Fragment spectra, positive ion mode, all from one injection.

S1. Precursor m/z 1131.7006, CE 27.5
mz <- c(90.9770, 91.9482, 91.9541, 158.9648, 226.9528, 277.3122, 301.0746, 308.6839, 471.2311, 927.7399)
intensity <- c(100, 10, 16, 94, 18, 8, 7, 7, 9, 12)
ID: No confident match or formula. Eluted at 20.2 min.

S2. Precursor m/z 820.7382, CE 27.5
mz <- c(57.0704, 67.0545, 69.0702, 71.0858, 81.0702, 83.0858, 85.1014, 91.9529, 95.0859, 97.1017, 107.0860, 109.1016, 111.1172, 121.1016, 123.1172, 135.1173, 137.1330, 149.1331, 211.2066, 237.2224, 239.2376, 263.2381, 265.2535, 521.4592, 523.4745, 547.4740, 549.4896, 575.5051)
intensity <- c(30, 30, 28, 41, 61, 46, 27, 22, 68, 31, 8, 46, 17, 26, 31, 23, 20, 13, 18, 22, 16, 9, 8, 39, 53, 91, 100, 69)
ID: Fragments: 549.4896 C35H65O4+, 547.4740 C35H63O4+. Lipid: TG 48:2 (C51H94O6, [M+NH4]+). Eluted at 20.2 min.

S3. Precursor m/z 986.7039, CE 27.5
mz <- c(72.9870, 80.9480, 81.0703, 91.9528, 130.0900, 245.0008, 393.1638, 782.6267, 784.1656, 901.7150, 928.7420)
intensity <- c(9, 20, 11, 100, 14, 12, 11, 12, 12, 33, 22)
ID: No annotation. Eluted at 20.3 min.

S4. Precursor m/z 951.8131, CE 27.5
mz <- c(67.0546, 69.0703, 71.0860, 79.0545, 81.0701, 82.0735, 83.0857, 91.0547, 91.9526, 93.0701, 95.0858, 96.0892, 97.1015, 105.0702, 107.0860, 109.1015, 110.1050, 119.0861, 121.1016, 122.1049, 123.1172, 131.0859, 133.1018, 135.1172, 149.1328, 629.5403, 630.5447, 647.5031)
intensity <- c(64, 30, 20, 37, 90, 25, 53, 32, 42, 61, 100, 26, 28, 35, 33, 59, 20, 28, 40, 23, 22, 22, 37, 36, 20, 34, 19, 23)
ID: Composition C60H107N2O6+; not identified further. This ion alone may not settle the call. Eluted at 20.3 min.

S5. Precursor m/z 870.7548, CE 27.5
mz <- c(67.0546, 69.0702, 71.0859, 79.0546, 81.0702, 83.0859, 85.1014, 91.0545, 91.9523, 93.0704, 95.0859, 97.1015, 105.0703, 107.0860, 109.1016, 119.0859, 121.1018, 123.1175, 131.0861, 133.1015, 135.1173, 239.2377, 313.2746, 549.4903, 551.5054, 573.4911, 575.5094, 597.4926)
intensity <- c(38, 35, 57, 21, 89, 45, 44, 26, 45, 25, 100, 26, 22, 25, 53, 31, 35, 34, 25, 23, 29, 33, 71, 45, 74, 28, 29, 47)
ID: Fragments: 551.5054 C35H67O4+, 95.0859 C7H11+, 81.0702 C6H9+. triacylglycerol; TG 52:5; C55H96O6; [M+NH4]+. Eluted at 20.3 min.

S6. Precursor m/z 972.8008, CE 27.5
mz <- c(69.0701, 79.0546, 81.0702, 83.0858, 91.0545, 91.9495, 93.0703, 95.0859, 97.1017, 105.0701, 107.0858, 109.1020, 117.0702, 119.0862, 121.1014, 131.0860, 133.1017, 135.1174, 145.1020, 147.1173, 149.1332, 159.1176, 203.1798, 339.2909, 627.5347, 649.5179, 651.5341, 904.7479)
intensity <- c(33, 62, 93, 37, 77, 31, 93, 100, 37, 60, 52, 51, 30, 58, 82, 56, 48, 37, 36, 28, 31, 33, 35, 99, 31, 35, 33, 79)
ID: Main product ions: 339.2909 C21H39O3+, 95.0859 C7H11+, 93.0703 C7H9+, 81.0702 C6H9+. Composition C63H106NO6+; not identified further. Likely class: Glycerolipids. Eluted at 20.3 min.

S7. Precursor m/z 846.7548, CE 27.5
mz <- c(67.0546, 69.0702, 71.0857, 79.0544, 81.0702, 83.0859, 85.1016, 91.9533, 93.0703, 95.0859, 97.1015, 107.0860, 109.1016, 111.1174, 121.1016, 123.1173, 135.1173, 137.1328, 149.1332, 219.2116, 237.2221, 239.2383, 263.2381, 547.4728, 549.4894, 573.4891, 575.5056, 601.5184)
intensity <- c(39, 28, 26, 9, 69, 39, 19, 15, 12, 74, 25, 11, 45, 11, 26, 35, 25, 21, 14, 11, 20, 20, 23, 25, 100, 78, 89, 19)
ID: Fragment formulas: 575.5056 C37H67O4+, 573.4891 C37H65O4+, 549.4894 C35H65O4+, 109.1016 C8H13+, 95.0859 C7H11+, 81.0702 C6H9+. triacylglycerol; TG 50:3; C53H96O6; [M+NH4]+. Sum composition; the individual chains are not resolved. Eluted at 20.3 min.

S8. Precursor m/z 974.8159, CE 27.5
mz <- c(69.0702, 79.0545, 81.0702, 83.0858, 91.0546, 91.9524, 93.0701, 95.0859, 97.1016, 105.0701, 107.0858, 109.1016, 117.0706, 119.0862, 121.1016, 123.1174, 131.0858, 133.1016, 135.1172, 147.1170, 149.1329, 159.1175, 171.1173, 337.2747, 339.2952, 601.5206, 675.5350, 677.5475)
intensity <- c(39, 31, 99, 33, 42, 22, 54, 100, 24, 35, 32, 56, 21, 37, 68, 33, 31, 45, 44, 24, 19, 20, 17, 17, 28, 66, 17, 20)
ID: Peaks explained: 121.1016 C9H13+, 95.0859 C7H11+, 81.0702 C6H9+. Composition C63H108NO6+; not identified further. Likely class: Glycerolipids. Eluted at 20.3 min.

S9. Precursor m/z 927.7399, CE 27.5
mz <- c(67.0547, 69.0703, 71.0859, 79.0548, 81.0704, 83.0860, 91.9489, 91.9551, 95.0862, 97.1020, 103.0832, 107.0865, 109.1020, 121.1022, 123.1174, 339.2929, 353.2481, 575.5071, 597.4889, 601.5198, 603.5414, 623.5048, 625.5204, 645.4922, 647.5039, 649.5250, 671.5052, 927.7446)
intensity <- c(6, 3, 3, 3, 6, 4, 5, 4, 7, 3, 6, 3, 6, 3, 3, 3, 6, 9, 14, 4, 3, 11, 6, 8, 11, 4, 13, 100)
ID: Main product ions: 671.5052 C43H68NaO4+, 645.4922 C43H65O4+, 575.5071 C37H67O4+, 109.1020 C8H13+, 95.0862 C7H11+, 81.0704 C6H9+. Ion C59H100NaO6+, likely [M+Na]+ of C59H100O6; structure open. Likely class: Glycerolipids. Eluted at 20.3 min.

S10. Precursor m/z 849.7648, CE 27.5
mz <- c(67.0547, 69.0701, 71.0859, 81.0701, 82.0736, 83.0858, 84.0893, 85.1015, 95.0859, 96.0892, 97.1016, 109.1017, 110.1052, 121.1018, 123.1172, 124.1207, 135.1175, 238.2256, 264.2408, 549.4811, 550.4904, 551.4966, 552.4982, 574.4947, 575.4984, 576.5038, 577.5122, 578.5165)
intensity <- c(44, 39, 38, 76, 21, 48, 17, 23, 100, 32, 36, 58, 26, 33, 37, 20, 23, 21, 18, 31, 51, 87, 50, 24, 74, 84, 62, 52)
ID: Composition C52H101N2O6+; not identified further. This ion alone may not settle the call. Eluted at 20.3 min.

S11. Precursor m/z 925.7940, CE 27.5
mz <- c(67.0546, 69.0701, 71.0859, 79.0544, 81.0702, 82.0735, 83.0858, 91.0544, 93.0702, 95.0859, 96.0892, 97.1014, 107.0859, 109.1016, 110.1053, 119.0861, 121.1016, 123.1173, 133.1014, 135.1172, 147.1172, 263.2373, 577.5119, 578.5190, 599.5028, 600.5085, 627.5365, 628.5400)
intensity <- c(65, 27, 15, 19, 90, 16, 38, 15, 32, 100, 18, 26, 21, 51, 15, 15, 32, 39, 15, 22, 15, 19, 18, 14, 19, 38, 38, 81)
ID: Composition C58H105N2O6+; not identified further. This ion alone may not settle the call. Eluted at 20.4 min.

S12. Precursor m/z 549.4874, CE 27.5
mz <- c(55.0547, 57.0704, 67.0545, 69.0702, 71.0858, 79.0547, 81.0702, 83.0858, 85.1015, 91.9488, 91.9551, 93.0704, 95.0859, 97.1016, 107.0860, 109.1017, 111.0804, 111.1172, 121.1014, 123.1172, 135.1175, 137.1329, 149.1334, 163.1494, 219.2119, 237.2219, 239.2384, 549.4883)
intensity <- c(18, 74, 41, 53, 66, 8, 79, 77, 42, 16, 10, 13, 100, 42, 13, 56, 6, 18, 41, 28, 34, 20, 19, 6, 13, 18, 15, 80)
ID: Fragments: 95.0859 C7H11+, 81.0702 C6H9+. Composition C35H65O4+; not identified further. Likely class: Glycerolipids. Eluted at 20.4 min.

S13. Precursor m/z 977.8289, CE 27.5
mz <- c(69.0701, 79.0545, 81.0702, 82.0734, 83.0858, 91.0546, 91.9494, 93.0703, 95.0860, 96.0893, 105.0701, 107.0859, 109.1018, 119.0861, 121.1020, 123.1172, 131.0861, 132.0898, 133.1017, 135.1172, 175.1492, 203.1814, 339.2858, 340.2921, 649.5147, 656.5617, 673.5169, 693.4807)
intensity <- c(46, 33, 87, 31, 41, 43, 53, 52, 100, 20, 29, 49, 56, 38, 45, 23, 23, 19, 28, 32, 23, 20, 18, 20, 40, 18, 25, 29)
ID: Composition C62H109N2O6+; not identified further. This ion alone may not settle the call. Eluted at 20.4 min.

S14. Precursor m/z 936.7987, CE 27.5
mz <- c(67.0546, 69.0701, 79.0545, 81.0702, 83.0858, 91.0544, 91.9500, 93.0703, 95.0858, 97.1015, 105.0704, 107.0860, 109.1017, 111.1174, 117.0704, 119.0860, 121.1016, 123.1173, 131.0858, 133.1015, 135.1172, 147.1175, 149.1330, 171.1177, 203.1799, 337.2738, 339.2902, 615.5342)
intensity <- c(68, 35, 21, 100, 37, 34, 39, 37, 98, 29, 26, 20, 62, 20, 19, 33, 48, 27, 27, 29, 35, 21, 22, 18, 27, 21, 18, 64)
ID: Main product ions: 615.5342 C40H71O4+, 95.0858 C7H11+, 81.0702 C6H9+, 67.0546 C5H7+. Ion formula probably C60H106NO6+. Eluted at 20.4 min.

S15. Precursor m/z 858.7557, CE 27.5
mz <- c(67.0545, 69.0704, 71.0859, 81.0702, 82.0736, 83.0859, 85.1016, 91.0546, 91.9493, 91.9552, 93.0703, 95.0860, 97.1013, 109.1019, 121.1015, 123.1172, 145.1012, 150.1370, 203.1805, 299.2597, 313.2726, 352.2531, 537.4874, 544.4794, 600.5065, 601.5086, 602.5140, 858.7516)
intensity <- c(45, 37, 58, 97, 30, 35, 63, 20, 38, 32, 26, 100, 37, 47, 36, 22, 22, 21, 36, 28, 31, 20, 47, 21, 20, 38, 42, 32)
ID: Fragment formulas: 537.4874 C34H65O4+, 109.1019 C8H13+, 95.0860 C7H11+, 85.1016 C6H13+, 81.0702 C6H9+, 71.0859 C5H11+. Composition C54H100NO6+; not identified further. Likely class: Glycerolipids. Eluted at 20.4 min.

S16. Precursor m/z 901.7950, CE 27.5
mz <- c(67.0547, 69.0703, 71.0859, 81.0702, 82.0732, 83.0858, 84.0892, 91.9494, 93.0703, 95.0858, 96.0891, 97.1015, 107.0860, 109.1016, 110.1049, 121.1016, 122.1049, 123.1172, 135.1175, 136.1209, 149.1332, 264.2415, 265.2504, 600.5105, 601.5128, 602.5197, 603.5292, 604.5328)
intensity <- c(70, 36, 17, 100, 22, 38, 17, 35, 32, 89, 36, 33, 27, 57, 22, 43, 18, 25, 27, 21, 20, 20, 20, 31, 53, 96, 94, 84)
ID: Composition C56H105N2O6+; not identified further. This ion alone may not settle the call. Eluted at 20.5 min.

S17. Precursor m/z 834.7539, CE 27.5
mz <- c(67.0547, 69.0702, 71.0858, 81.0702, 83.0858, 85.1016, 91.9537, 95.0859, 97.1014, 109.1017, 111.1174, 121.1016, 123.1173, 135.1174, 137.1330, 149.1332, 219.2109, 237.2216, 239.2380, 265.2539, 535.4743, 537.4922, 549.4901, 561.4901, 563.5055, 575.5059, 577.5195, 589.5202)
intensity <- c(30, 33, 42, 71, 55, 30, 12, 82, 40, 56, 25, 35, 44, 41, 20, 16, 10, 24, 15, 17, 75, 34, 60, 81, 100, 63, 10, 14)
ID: Fragments: 563.5055 C36H67O4+, 561.4901 C36H65O4+, 95.0859 C7H11+. triacylglycerol; TG 49:2; C52H96O6; [M+NH4]+. Eluted at 20.5 min.

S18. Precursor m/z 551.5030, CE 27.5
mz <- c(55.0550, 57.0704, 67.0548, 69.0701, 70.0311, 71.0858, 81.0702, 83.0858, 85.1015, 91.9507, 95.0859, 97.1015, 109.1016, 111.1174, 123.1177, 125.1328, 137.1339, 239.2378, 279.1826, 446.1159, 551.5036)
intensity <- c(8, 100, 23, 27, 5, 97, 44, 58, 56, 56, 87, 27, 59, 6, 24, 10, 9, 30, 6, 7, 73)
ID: Peaks explained: 71.0858 C5H11+, 57.0704 C4H9+. Composition C35H67O4+; not identified further. Likely class: Glycerolipids. Eluted at 20.5 min.

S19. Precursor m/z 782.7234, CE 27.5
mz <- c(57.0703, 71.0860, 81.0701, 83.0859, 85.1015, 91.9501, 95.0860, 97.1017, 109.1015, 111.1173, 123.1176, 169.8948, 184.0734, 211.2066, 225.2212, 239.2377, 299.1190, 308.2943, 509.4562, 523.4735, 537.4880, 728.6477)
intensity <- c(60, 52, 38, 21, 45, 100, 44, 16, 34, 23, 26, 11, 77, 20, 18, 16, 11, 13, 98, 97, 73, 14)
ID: Main product ions: 537.4880 C34H65O4+, 523.4735 C33H63O4+, 509.4562 C32H61O4+, 85.1015 C6H13+, 71.0860 C5H11+, 57.0703 C4H9+. triacylglycerol; TG 45:0; C48H92O6; [M+NH4]+. Eluted at 20.5 min.

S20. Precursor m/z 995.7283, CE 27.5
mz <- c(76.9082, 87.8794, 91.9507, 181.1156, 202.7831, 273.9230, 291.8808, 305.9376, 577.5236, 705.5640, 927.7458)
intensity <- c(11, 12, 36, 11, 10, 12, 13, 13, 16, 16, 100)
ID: Not annotated. Eluted at 20.5 min.

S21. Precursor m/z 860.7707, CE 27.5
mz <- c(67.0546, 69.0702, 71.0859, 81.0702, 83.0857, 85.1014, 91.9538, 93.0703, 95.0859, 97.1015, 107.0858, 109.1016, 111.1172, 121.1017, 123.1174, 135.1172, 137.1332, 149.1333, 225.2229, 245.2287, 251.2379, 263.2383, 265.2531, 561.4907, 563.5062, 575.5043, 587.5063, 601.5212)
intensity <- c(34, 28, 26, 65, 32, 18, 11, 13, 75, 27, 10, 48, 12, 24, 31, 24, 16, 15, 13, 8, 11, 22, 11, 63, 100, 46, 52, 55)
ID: Fragments: 563.5062 C36H67O4+, 95.0859 C7H11+, 81.0702 C6H9+. triacylglycerol; TG 51:3; C54H98O6; [M+NH4]+. Eluted at 20.6 min.

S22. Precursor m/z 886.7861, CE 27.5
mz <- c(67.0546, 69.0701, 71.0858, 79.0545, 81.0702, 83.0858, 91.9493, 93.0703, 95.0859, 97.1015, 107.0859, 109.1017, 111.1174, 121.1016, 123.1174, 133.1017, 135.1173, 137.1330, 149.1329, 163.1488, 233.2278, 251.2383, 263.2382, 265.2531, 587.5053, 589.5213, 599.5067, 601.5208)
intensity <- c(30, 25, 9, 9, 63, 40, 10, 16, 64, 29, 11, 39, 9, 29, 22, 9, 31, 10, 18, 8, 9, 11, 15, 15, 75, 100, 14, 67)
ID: Peaks explained: 601.5208 C39H69O4+, 589.5213 C38H69O4+, 587.5053 C38H67O4+. triacylglycerol; TG 53:4; C56H100O6; [M+NH4]+. Eluted at 20.6 min.

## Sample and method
Sample origin: Mus musculus
Instrument: Thermo Q Exactive Orbitrap
Medium: control diet
Material: blood plasma
Treatment: dimethyl fumarate
Sample metadata: sample source: Plasma; diet: ctrl; chromatography: Reversed phase; Thermo Acclaim C30 (150 x 2.1mm,3um)
Data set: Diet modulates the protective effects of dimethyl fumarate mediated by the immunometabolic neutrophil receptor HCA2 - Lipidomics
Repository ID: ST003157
